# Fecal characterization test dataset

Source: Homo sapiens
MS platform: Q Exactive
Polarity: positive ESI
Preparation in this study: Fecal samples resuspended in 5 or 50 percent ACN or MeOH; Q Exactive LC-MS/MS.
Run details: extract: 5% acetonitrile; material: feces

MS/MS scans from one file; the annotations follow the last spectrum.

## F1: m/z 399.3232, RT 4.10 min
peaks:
  - [67.0546, 17, "C5H7+"]
  - [69.0702, 22, "C5H9+"]
  - [70.0654, 35, "C4H8N+"]
  - [72.0810, 100, "C4H10N+"]
  - [79.0544, 10, "C6H7+"]
  - [81.0702, 18, "C6H9+"]
  - [85.0284, 16, "C4H5O2+"]
  - [93.0700, 22, "C7H9+"]
  - [95.0854, 16, "C7H11+"]
  - [98.0600, 9, "C5H8NO+"]
  - [105.0698, 10, "C8H9+"]
  - [107.0854, 15, "C8H11+"]
  - [109.1012, 17, "C8H13+"]
  - [119.0855, 17, "C9H11+"]
  - [121.1009, 10, "C9H13+"]
  - [131.0855, 9, "C10H11+"]
  - [133.1012, 10, "C10H13+"]
  - [139.1114, 13, "C9H15O+"]
  - [145.1010, 11, "C11H13+"]
  - [147.1169, 10, "C11H15+"]
  - [149.1327, 9, "C11H17+"]
  - [257.1906, 15]
  - [346.2733, 27, "C22H36NO2+ loss of 2 H2O + NH3"]
  - [363.3013, 72, "C22H39N2O2+ loss of 2 H2O"]
  - [364.2830, 29, "C22H38NO3+ loss of H2O + NH3"]
  - [381.3118, 92, "C22H41N2O3+ loss of H2O"]
  - [382.3146, 10]
  - [399.3229, 23, "C22H43N2O4+ (precursor)"]
## F2: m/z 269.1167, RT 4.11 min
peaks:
  - [81.0699, 2]
  - [91.0541, 2]
  - [93.0699, 3]
  - [107.0491, 6, "C7H7O+"]
  - [119.0856, 1]
  - [121.0646, 10, "C8H9O+"]
  - [133.0646, 5, "C9H9O+"]
  - [147.0806, 4]
  - [162.0677, 2]
  - [175.0753, 100, "C11H11O2+ loss of C6H6O"]
  - [176.0787, 4]
  - [209.0960, 3]
  - [227.1067, 4]
  - [251.1065, 42, "C17H15O2+ loss of H2O"]
  - [251.1780, 3]
  - [252.1089, 3]
  - [269.1169, 60, "C17H17O3+ (precursor)"]
## F3: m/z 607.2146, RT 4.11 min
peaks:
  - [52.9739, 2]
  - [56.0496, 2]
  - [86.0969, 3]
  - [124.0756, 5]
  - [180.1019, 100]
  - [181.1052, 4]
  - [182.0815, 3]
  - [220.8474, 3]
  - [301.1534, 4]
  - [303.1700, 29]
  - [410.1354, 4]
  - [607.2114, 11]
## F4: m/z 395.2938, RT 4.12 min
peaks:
  - [81.0700, 16, "C6H9+"]
  - [93.0697, 9, "C7H9+"]
  - [95.0856, 20, "C7H11+"]
  - [105.0698, 9, "C8H9+"]
  - [107.0855, 9, "C8H11+"]
  - [109.1010, 10, "C8H13+"]
  - [121.1013, 9, "C9H13+"]
  - [129.0698, 26, "C10H9+"]
  - [143.0855, 16, "C11H11+"]
  - [145.1013, 14, "C11H13+"]
  - [155.0853, 14, "C12H11+"]
  - [157.1011, 16, "C12H13+"]
  - [159.1169, 15, "C12H15+"]
  - [169.1012, 14, "C13H13+"]
  - [183.1169, 11, "C14H15+"]
  - [185.1326, 11, "C14H17+"]
  - [197.1324, 14, "C15H17+"]
  - [199.1478, 10, "C15H19+"]
  - [209.1326, 20, "C16H17+"]
  - [211.1481, 72, "C16H19+"]
  - [225.1638, 10, "C17H21+"]
  - [251.1794, 12, "C19H23+"]
  - [252.1872, 21, "C19H24+•"]
  - [253.1948, 28, "C19H25+"]
  - [313.2158, 13, "C21H29O2+ loss of C6H10"]
  - [377.2300, 15]
  - [377.2824, 17, "C27H37O+ loss of H2O"]
  - [395.2944, 100, "C27H39O2+ (precursor)"]
## F5: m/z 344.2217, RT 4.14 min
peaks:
  - [79.0544, 6, "C6H7+"]
  - [81.0699, 6, "C6H9+"]
  - [86.0965, 12, "C5H12N+"]
  - [91.0542, 5, "C7H7+"]
  - [93.0701, 7, "C7H9+"]
  - [95.0853, 9, "C7H11+"]
  - [105.0333, 9, "C7H5O+"]
  - [105.0698, 12, "C8H9+"]
  - [107.0491, 13, "C7H7O+"]
  - [107.0854, 21, "C8H11+"]
  - [109.1010, 5, "C8H13+"]
  - [119.0857, 11, "C9H11+"]
  - [121.1014, 5, "C9H13+"]
  - [129.0698, 9, "C10H9+"]
  - [135.1167, 5, "C10H15+"]
  - [143.0855, 28, "C11H11+"]
  - [145.1013, 7, "C11H13+"]
  - [147.1169, 6, "C11H15+"]
  - [157.1011, 17, "C12H13+"]
  - [159.1167, 5, "C12H15+"]
  - [161.1329, 6, "C12H17+"]
  - [171.1167, 5, "C13H15+"]
  - [185.1324, 54, "C14H17+"]
  - [186.1359, 5]
  - [213.1273, 100, "C15H17O+"]
  - [214.1302, 5]
  - [298.2187, 5]
  - [344.2239, 11, "C21H30NO3+ (precursor)"]
## F6: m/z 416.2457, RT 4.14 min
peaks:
  - [67.0545, 15, "C5H7+"]
  - [69.0701, 12, "C5H9+"]
  - [70.0655, 28, "C4H8N+"]
  - [79.0543, 16, "C6H7+"]
  - [81.0702, 35, "C6H9+"]
  - [86.0602, 39, "C4H8NO+"]
  - [93.0699, 32, "C7H9+"]
  - [95.0856, 35, "C7H11+"]
  - [104.0705, 15, "C4H10NO2+"]
  - [105.0697, 17, "C8H9+"]
  - [107.0857, 28, "C8H11+"]
  - [109.1011, 18, "C8H13+"]
  - [119.0853, 16, "C9H11+"]
  - [121.1014, 26, "C9H13+"]
  - [131.0854, 12, "C10H11+"]
  - [133.1011, 18, "C10H13+"]
  - [135.1169, 35, "C10H15+"]
  - [145.1009, 13, "C11H13+"]
  - [147.1167, 20, "C11H15+"]
  - [149.1321, 25, "C11H17+"]
  - [159.1170, 14, "C12H15+"]
  - [167.0704, 67, "C9H11O3+"]
  - [181.0493, 47, "C9H9O4+"]
  - [191.0699, 22, "C11H11O3+"]
  - [259.2054, 14, "C18H27O+"]
  - [277.2158, 100, "C18H29O2+"]
  - [397.3059, 15]
  - [398.2361, 12, "C21H36NO4S+ loss of H2O"]
## F7: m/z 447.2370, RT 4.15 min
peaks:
  - [67.0544, 10, "C5H7+"]
  - [71.0857, 10, "C5H11+"]
  - [76.0392, 10]
  - [81.0700, 22, "C6H9+"]
  - [83.0855, 10, "C6H11+"]
  - [93.0699, 10, "C7H9+"]
  - [95.0854, 28, "C7H11+"]
  - [99.0804, 10, "C6H11O+"]
  - [107.0856, 19, "C8H11+"]
  - [109.1011, 18, "C8H13+"]
  - [121.1012, 19, "C9H13+"]
  - [133.1011, 9, "C10H13+"]
  - [136.0618, 30]
  - [139.1111, 9, "C9H15O+"]
  - [145.1008, 10, "C11H13+"]
  - [147.1158, 16]
  - [150.0585, 11]
  - [151.1118, 100, "C10H15O+"]
  - [159.1168, 22, "C12H15+"]
  - [160.0973, 11]
  - [161.1325, 10, "C12H17+"]
  - [165.0910, 9, "C10H13O2+"]
  - [177.1275, 10, "C12H17O+"]
  - [291.1946, 39, "C18H27O3+"]
  - [293.2102, 19, "C18H29O3+"]
  - [305.1393, 39, "C17H21O5+"]
  - [429.2283, 26, "C25H33O6+ loss of H2O"]
  - [429.2989, 8]
## F8: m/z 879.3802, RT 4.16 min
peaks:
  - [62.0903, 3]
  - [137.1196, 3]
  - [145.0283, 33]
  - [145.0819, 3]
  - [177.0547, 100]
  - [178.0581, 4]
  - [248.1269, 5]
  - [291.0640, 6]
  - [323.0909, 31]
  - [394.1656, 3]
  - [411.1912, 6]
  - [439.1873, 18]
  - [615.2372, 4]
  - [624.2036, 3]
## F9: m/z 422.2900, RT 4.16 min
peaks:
  - [81.0700, 25, "C6H9+"]
  - [84.0809, 97]
  - [93.0698, 14, "C7H9+"]
  - [94.0650, 13]
  - [95.0855, 37, "C7H11+"]
  - [107.0852, 27, "C8H11+"]
  - [109.1011, 34, "C8H13+"]
  - [119.0852, 23, "C9H11+"]
  - [121.1010, 31, "C9H13+"]
  - [131.0851, 14, "C10H11+"]
  - [133.1012, 31, "C10H13+"]
  - [145.1015, 12, "C11H13+"]
  - [147.1168, 13, "C11H15+"]
  - [159.1167, 31, "C12H15+"]
  - [162.1274, 11, "C11H16N+"]
  - [177.1628, 11, "C13H21+"]
  - [201.1634, 13, "C15H21+"]
  - [292.2267, 35, "C18H30NO2+"]
  - [294.2418, 27, "C18H32NO2+"]
  - [295.2449, 12]
  - [333.2185, 12]
  - [351.2314, 36, "C24H31O2+ loss of H9NO3"]
  - [358.2735, 27, "C23H36NO2+ loss of CH2O2 + H2O"]
  - [359.2762, 11]
  - [360.2893, 73, "C23H38NO2+ loss of CH2O3"]
  - [361.2929, 38]
  - [369.2428, 100, "C24H33O3+ loss of 2 H2O + NH3"]
  - [376.2847, 38, "C23H38NO3+ loss of CH2O2"]
## F10: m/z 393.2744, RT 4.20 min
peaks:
  - [67.0546, 10, "C5H7+"]
  - [69.0702, 5, "C5H9+"]
  - [70.0654, 100, "C4H8N+"]
  - [72.0810, 20, "C4H10N+"]
  - [79.0543, 9, "C6H7+"]
  - [81.0701, 9, "C6H9+"]
  - [87.0917, 43, "C4H11N2+"]
  - [88.0756, 17, "C4H10NO+"]
  - [93.0698, 16, "C7H9+"]
  - [95.0856, 8, "C7H11+"]
  - [105.0698, 5, "C8H9+"]
  - [107.0854, 11, "C8H11+"]
  - [109.1010, 11, "C8H13+"]
  - [119.0854, 8, "C9H11+"]
  - [121.1012, 15, "C9H13+"]
  - [133.1009, 5, "C10H13+"]
  - [145.1010, 5, "C11H13+"]
  - [147.0807, 7, "C10H11O+"]
  - [147.1169, 5, "C11H15+"]
  - [187.1115, 6, "C13H15O+"]
  - [225.1635, 7]
  - [243.1735, 12, "C17H23O+"]
  - [271.1696, 7]
  - [328.2278, 15, "C21H30NO2+ loss of CH7NO2"]
  - [357.2533, 38, "C22H33N2O2+ loss of 2 H2O"]
  - [358.2397, 6]
  - [375.2636, 41, "C22H35N2O3+ loss of H2O"]
  - [393.2755, 23, "C22H37N2O4+ (precursor)"]
## F11: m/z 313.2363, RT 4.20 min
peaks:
  - [55.0547, 24, "C4H7+"]
  - [67.0546, 79, "C5H7+"]
  - [69.0701, 35, "C5H9+"]
  - [79.0544, 41, "C6H7+"]
  - [81.0700, 79, "C6H9+"]
  - [83.0857, 27, "C6H11+"]
  - [85.0649, 19, "C5H9O+"]
  - [91.0541, 22, "C7H7+"]
  - [93.0699, 74, "C7H9+"]
  - [95.0855, 81, "C7H11+"]
  - [97.1011, 42, "C7H13+"]
  - [105.0698, 22, "C8H9+"]
  - [107.0855, 79, "C8H11+"]
  - [109.1011, 68, "C8H13+"]
  - [112.1120, 44]
  - [119.0851, 25, "C9H11+"]
  - [121.1011, 92, "C9H13+"]
  - [125.0959, 44, "C8H13O+"]
  - [133.1011, 35, "C10H13+"]
  - [135.1167, 100, "C10H15+"]
  - [145.1010, 19, "C11H13+"]
  - [147.1166, 29, "C11H15+"]
  - [149.1324, 32, "C11H17+"]
  - [159.1169, 19, "C12H15+"]
  - [171.1164, 17, "C13H15+"]
  - [259.2053, 42, "C18H27O+ loss of 3 H2O"]
  - [277.2158, 90, "C18H29O2+ loss of 2 H2O"]
  - [295.2263, 27, "C18H31O3+ loss of H2O"]
## F12: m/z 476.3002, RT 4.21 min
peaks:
  - [67.0546, 39, "C5H7+"]
  - [69.0701, 22, "C5H9+"]
  - [70.0654, 100, "C4H8N+"]
  - [71.0858, 22, "C5H11+"]
  - [81.0700, 37, "C6H9+"]
  - [86.0964, 19, "C5H12N+"]
  - [93.0699, 23, "C7H9+"]
  - [95.0855, 36, "C7H11+"]
  - [97.1011, 24, "C7H13+"]
  - [99.0803, 22, "C6H11O+"]
  - [107.0854, 27, "C8H11+"]
  - [109.1015, 29, "C8H13+"]
  - [121.1011, 23, "C9H13+"]
  - [125.0960, 23, "C8H13O+"]
  - [133.1012, 20, "C10H13+"]
  - [136.0757, 27, "C8H10NO+"]
  - [151.1118, 37, "C10H15O+"]
  - [163.1119, 23, "C11H15O+"]
  - [165.0545, 23, "C9H9O3+"]
  - [171.0802, 23, "C12H11O+"]
  - [177.0549, 19, "C10H9O3+"]
  - [182.0807, 21, "C9H12NO3+"]
  - [277.2160, 42, "C18H29O2+"]
  - [287.1637, 19, "C18H23O3+"]
  - [394.2737, 44, "C26H36NO2+ loss of CH6O4"]
  - [395.2575, 57, "C26H35O3+ loss of CH7NO3"]
  - [412.2855, 60, "C26H38NO3+ loss of CH2O2 + H2O"]
  - [430.2949, 39, "C26H40NO4+ loss of CH2O2"]
## F13: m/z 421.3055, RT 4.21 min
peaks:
  - [67.0545, 3, "C5H7+"]
  - [81.0699, 5, "C6H9+"]
  - [84.0809, 25, "C5H10N+"]
  - [93.0697, 4, "C7H9+"]
  - [94.0650, 4, "C6H8N+"]
  - [95.0854, 7, "C7H11+"]
  - [109.1010, 4, "C8H13+"]
  - [119.0853, 2, "C9H11+"]
  - [121.1009, 3, "C9H13+"]
  - [130.0861, 5, "C6H12NO2+"]
  - [145.1013, 3, "C11H13+"]
  - [150.1273, 9, "C10H16N+"]
  - [159.1167, 3, "C12H15+"]
  - [173.1327, 4, "C13H17+"]
  - [218.1902, 4, "C15H24N+"]
  - [223.1449, 2, "C12H19N2O2+"]
  - [236.1645, 3, "C14H22NO2+"]
  - [276.2322, 4, "C18H30NO+"]
  - [290.2111, 4, "C18H28NO2+"]
  - [292.2271, 12, "C18H30NO2+"]
  - [294.2424, 12, "C18H32NO2+"]
  - [358.2730, 13, "C23H36NO2+ loss of CH5NO2"]
  - [360.2899, 31, "C23H38NO2+ loss of CH3NO2"]
  - [361.2922, 2]
  - [376.2842, 19, "C23H38NO3+ loss of CH3NO"]
  - [377.3152, 5, "C23H41N2O2+ loss of CO2"]
  - [403.2968, 6, "C24H39N2O3+ loss of H2O"]
  - [421.3061, 100, "C24H41N2O4+ (precursor)"]
## F14: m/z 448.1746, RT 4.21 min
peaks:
  - [70.0655, 21, "C4H8N+"]
  - [81.0699, 15, "C6H9+"]
  - [95.0490, 15, "C6H7O+"]
  - [95.0853, 12, "C7H11+"]
  - [107.0488, 24, "C7H7O+"]
  - [107.0854, 13, "C8H11+"]
  - [121.0648, 17, "C8H9O+"]
  - [121.1012, 7, "C9H13+"]
  - [136.0618, 47]
  - [147.0440, 72, "C9H7O2+"]
  - [151.0750, 48, "C9H11O2+"]
  - [151.1118, 15, "C10H15O+"]
  - [205.0498, 42, "C11H9O4+"]
  - [216.0652, 12, "C12H10NO3+"]
  - [217.0494, 72, "C12H9O4+"]
  - [223.0597, 12, "C11H11O5+"]
  - [234.0755, 19, "C12H12NO4+"]
  - [235.0605, 37, "C12H11O5+"]
  - [293.2122, 21]
  - [311.0903, 46, "C18H15O5+"]
  - [325.1068, 44, "C19H17O5+"]
  - [328.1173, 15, "C18H18NO5+"]
  - [329.1017, 7, "C18H17O6+"]
  - [337.1063, 21, "C20H17O5+"]
  - [342.1331, 29, "C19H20NO5+"]
  - [354.1324, 28, "C20H20NO5+ loss of C6H6O"]
  - [431.1486, 19, "C26H23O6+ loss of NH3"]
  - [448.1758, 100, "C26H26NO6+ (precursor)"]
## F15: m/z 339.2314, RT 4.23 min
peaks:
  - [81.0700, 7, "C6H9+"]
  - [83.0856, 12, "C6H11+"]
  - [93.0699, 7, "C7H9+"]
  - [95.0855, 14, "C7H11+"]
  - [143.0855, 9, "C11H11+"]
  - [169.1010, 11, "C13H13+"]
  - [171.1167, 18, "C13H15+"]
  - [185.1321, 7, "C14H17+"]
  - [195.1167, 30, "C15H15+"]
  - [197.1323, 15, "C15H17+"]
  - [209.1322, 8, "C16H17+"]
  - [211.1479, 7, "C16H19+"]
  - [213.1273, 13, "C15H17O+"]
  - [221.1324, 19, "C17H17+"]
  - [229.1223, 17, "C15H17O2+"]
  - [231.1378, 20, "C15H19O2+"]
  - [239.1429, 27, "C17H19O+"]
  - [257.1533, 100, "C17H21O2+ loss of C6H10"]
  - [258.1570, 9]
  - [265.1584, 7, "C19H21O+ loss of C4H10O"]
  - [271.1690, 21, "C18H23O2+ loss of C5H8"]
  - [277.1946, 17, "C21H25+ loss of C2H6O2"]
  - [279.2101, 8, "C21H27+ loss of C2H4O2"]
  - [283.1688, 24, "C19H23O2+ loss of C4H8"]
  - [303.2099, 13, "C23H27+ loss of 2 H2O"]
  - [321.2207, 52, "C23H29O+ loss of H2O"]
  - [322.2249, 7]
  - [339.2317, 97, "C23H31O2+ (precursor)"]
## F16: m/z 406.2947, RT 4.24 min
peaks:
  - [81.0701, 13, "C6H9+"]
  - [93.0698, 11, "C7H9+"]
  - [95.0855, 19, "C7H11+"]
  - [105.0698, 9, "C8H9+"]
  - [107.0855, 14, "C8H11+"]
  - [109.1012, 11, "C8H13+"]
  - [119.0853, 13, "C9H11+"]
  - [121.1009, 17, "C9H13+"]
  - [131.0855, 9, "C10H11+"]
  - [145.1010, 13, "C11H13+"]
  - [147.1166, 9, "C11H15+"]
  - [157.1009, 10, "C12H13+"]
  - [159.1168, 20, "C12H15+"]
  - [169.1017, 9, "C13H13+"]
  - [171.1166, 8, "C13H15+"]
  - [185.1328, 9, "C14H17+"]
  - [197.1323, 8, "C15H17+"]
  - [225.1641, 19]
  - [263.0804, 8]
  - [309.0870, 8]
  - [335.2359, 30, "C24H31O+ loss of H9NO3"]
  - [351.2316, 11]
  - [353.2473, 73, "C24H33O2+ loss of 2 H2O + NH3"]
  - [369.2431, 16]
  - [370.2457, 9]
  - [371.2582, 100, "C24H35O3+ loss of H2O + NH3"]
  - [387.2545, 11]
  - [406.2966, 10, "C24H40NO4+ (precursor)"]
## F17: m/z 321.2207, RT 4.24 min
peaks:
  - [81.0700, 10, "C6H9+"]
  - [83.0856, 7, "C6H11+"]
  - [95.0855, 21, "C7H11+"]
  - [107.0855, 6, "C8H11+"]
  - [119.0855, 8, "C9H11+"]
  - [169.1011, 54, "C13H13+"]
  - [171.0803, 9, "C12H11O+"]
  - [171.1167, 12, "C13H15+"]
  - [183.1164, 6, "C14H15+"]
  - [185.1323, 15, "C14H17+"]
  - [195.1167, 43, "C15H15+"]
  - [197.1321, 9, "C15H17+"]
  - [209.1324, 8, "C16H17+"]
  - [211.1479, 7, "C16H19+"]
  - [213.1273, 88, "C15H17O+"]
  - [214.1306, 7]
  - [221.1326, 13, "C17H17+"]
  - [223.1483, 9, "C17H19+ loss of C6H10O"]
  - [227.1432, 11, "C16H19O+ loss of C7H10"]
  - [239.1429, 45, "C17H19O+ loss of C6H10"]
  - [253.1585, 7, "C18H21O+ loss of C5H8"]
  - [265.1582, 11, "C19H21O+ loss of C4H8"]
  - [277.1946, 59, "C21H25+ loss of C2H4O"]
  - [278.1983, 7]
  - [279.1739, 8, "C20H23O+ loss of C3H6"]
  - [279.2100, 8, "C21H27+ loss of C2H2O"]
  - [303.2089, 26]
  - [321.2203, 100, "C23H29O+ (precursor)"]
## F18: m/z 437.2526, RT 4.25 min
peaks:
  - [60.0812, 15]
  - [81.0700, 7, "C6H9+"]
  - [84.0808, 14]
  - [85.0285, 99, "C4H5O2+"]
  - [93.0699, 14, "C7H9+"]
  - [95.0854, 24, "C7H11+"]
  - [107.0854, 18, "C8H11+"]
  - [109.1009, 15, "C8H13+"]
  - [119.0855, 13, "C9H11+"]
  - [121.1013, 17, "C9H13+"]
  - [123.0439, 54, "C7H7O2+"]
  - [131.0857, 7, "C10H11+"]
  - [133.1013, 14, "C10H13+"]
  - [135.1167, 7, "C10H15+"]
  - [145.1015, 13, "C11H13+"]
  - [147.1166, 12, "C11H15+"]
  - [157.1014, 7, "C12H13+"]
  - [159.1168, 16, "C12H15+"]
  - [163.0753, 11, "C10H11O2+"]
  - [175.1487, 7, "C13H19+"]
  - [179.0342, 44, "C9H7O4+"]
  - [197.0431, 14]
  - [235.0972, 25, "C13H15O4+"]
  - [277.1793, 41, "C17H25O3+"]
  - [299.0903, 14]
  - [347.1853, 7, "C20H27O5+ loss of C4H10O2"]
  - [419.2436, 52, "C24H35O6+ loss of H2O"]
  - [437.2552, 100, "C24H37O7+ (precursor)"]
## F19: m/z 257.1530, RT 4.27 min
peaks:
  - [67.0545, 12, "C5H7+"]
  - [81.0701, 18, "C6H9+"]
  - [93.0699, 11, "C7H9+"]
  - [95.0854, 17, "C7H11+"]
  - [109.1010, 12, "C8H13+"]
  - [117.0699, 48, "C9H9+"]
  - [119.0857, 13, "C9H11+"]
  - [129.0699, 20, "C10H9+"]
  - [131.0856, 100, "C10H11+"]
  - [143.0855, 36, "C11H11+"]
  - [145.1011, 70, "C11H13+"]
  - [147.1167, 13, "C11H15+"]
  - [155.0861, 16, "C12H11+"]
  - [157.1011, 49, "C12H13+"]
  - [159.1169, 43, "C12H15+ loss of C5H6O2"]
  - [169.1012, 26, "C13H13+ loss of C4H8O2"]
  - [170.1090, 21, "C13H14+•"]
  - [171.1168, 44, "C13H15+ loss of C4H6O2"]
  - [173.1327, 27, "C13H17+ loss of C4H4O2"]
  - [183.1170, 26, "C14H15+ loss of C3H6O2"]
  - [185.1323, 15, "C14H17+ loss of C3H4O2"]
  - [195.1167, 41, "C15H15+ loss of C2H6O2"]
  - [197.1325, 47, "C15H17+ loss of C2H4O2"]
  - [211.1478, 12, "C16H19+ loss of CH2O2"]
  - [221.1326, 19, "C17H17+ loss of 2 H2O"]
  - [239.1435, 22, "C17H19O+ loss of H2O"]
  - [239.1797, 45]
  - [257.1536, 71, "C17H21O2+ (precursor)"]
## F20: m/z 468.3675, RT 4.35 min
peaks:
  - [67.0545, 8, "C5H7+"]
  - [69.0702, 8, "C5H9+"]
  - [81.0700, 21, "C6H9+"]
  - [93.0698, 13, "C7H9+"]
  - [95.0492, 9, "C6H7O+"]
  - [95.0857, 15, "C7H11+"]
  - [107.0857, 15, "C8H11+"]
  - [109.0647, 15, "C7H9O+"]
  - [109.1012, 33, "C8H13+"]
  - [119.0856, 10, "C9H11+"]
  - [121.1013, 13, "C9H13+"]
  - [127.1116, 8, "C8H15O+"]
  - [135.1167, 9, "C10H15+"]
  - [145.1010, 16, "C11H13+"]
  - [147.1167, 12, "C11H15+"]
  - [149.1324, 10, "C11H17+"]
  - [157.1007, 9, "C12H13+"]
  - [159.1168, 10, "C12H15+"]
  - [173.1324, 9, "C13H17+"]
  - [253.1947, 8, "C19H25+"]
  - [269.1904, 9]
  - [297.2211, 10]
  - [379.2993, 36, "C27H39O+ loss of H11NO4"]
  - [397.3100, 100, "C27H41O2+ loss of H9NO3"]
  - [398.3094, 15]
  - [415.3200, 70, "C27H43O3+ loss of 2 H2O + NH3"]
  - [416.3225, 8]
  - [427.2442, 17]
## F21: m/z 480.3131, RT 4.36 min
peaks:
  - [75.0265, 6, "C3H7S+"]
  - [81.0700, 5, "C6H9+"]
  - [86.0966, 9, "C5H12N+"]
  - [90.0370, 6, "C3H8NS+"]
  - [95.0857, 6, "C7H11+"]
  - [98.0601, 28, "C5H8NO+"]
  - [100.0756, 6, "C5H10NO+"]
  - [104.1070, 74, "C5H14NO+"]
  - [108.0477, 100, "C3H10NOS+"]
  - [126.0913, 8, "C7H12NO+"]
  - [159.1167, 6, "C12H15+"]
  - [184.0733, 24, "C9H12O4+•"]
  - [209.1320, 11, "C16H17+"]
  - [211.1482, 7, "C16H19+"]
  - [225.1634, 5, "C17H21+"]
  - [227.1428, 6, "C16H19O+"]
  - [227.1795, 6, "C17H23+"]
  - [295.2057, 6]
  - [295.2422, 8, "C22H31+"]
  - [319.2417, 29, "C24H31+"]
  - [337.2519, 47, "C24H33O+"]
  - [338.2562, 6]
  - [380.2948, 64, "C26H38NO+"]
  - [381.2971, 8]
  - [398.3055, 16, "C26H40NO2+ loss of CH6O2S"]
  - [426.2810, 6, "C27H40NOS+ loss of 3 H2O"]
  - [444.2925, 33, "C27H42NO2S+ loss of 2 H2O"]
  - [462.3026, 12, "C27H44NO3S+ loss of H2O"]
## F22: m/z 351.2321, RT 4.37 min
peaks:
  - [81.0700, 5, "C6H9+"]
  - [93.0699, 5, "C7H9+"]
  - [95.0855, 8, "C7H11+"]
  - [107.0855, 5, "C8H11+"]
  - [109.1012, 4, "C8H13+"]
  - [145.1010, 5, "C11H13+"]
  - [157.1011, 5, "C12H13+"]
  - [159.1168, 15, "C12H15+"]
  - [169.1010, 4, "C13H13+"]
  - [183.1166, 6, "C14H15+"]
  - [195.1166, 10, "C15H15+"]
  - [197.1323, 11, "C15H17+"]
  - [199.1480, 12, "C15H19+"]
  - [209.1324, 12, "C16H17+"]
  - [211.1480, 13, "C16H19+"]
  - [223.1481, 12, "C17H19+"]
  - [237.1635, 5, "C18H21+"]
  - [241.1221, 6, "C16H17O2+"]
  - [243.1378, 13, "C16H19O2+"]
  - [249.1634, 4, "C19H21+"]
  - [251.1793, 4, "C19H23+"]
  - [257.1531, 4, "C17H21O2+ loss of C7H10"]
  - [269.1536, 7, "C18H21O2+ loss of C6H10"]
  - [305.2257, 51, "C23H29+ loss of CH2O2"]
  - [306.2290, 5]
  - [333.2210, 22, "C24H29O+ loss of H2O"]
  - [334.2330, 5]
  - [351.2328, 100, "C24H31O2+ (precursor)"]

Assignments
F1 (399.3232): C22H43N2O4+; most likely C22H42N2O4 as [M+H]+. No structure assigned.
F2 (269.1167): Composition C17H17O3+; not identified further.
F3 (607.2146): Unassigned.
F4 (395.2938): Composition C27H39O2+; not identified further. Likely class: Steroids and steroid derivatives.
F5 (344.2217): Composition C21H30NO3+; not identified further.
F6 (416.2457): Best formula C21H37NO5S as [M+H]+; not identified further.
F7 (447.2370): Composition C25H35O7+; not identified further.
F8 (879.3802): No annotation.
F9 (422.2900): Composition C24H40NO5+; not identified further.
F10 (393.2744): C22H37N2O4+; most likely C22H36N2O4 as [M+H]+. No structure assigned.
F11 (313.2363): Composition C18H33O4+; not identified further.
F12 (476.3002): Composition C27H42NO6+; not identified further. Likely class: Carboxylic acids and derivatives.
F13 (421.3055): Tentative composition C24H41N2O4+.
F14 (448.1746): C26H26NO6+; most likely C26H25NO6 as [M+H]+. No structure assigned.
F15 (339.2314): Tentative composition C23H31O2+.
F16 (406.2947): Composition C24H40NO4+; not identified further. Likely class: Steroids and steroid derivatives.
F17 (321.2207): Tentative composition C23H29O+.
F18 (437.2526): Precursor ion composition C24H37O7+; no structure assigned.
F19 (257.1530): Composition C17H21O2+; not identified further.
F20 (468.3675): Composition C27H50NO5+; not identified further. Likely class: Steroids and steroid derivatives.
F21 (480.3131): Tentative composition C27H46NO4S+. Another ion of the same compound would help confirm this.
F22 (351.2321): Composition C24H31O2+; not identified further. Likely class: Steroids and steroid derivatives. May be an in-source fragment.
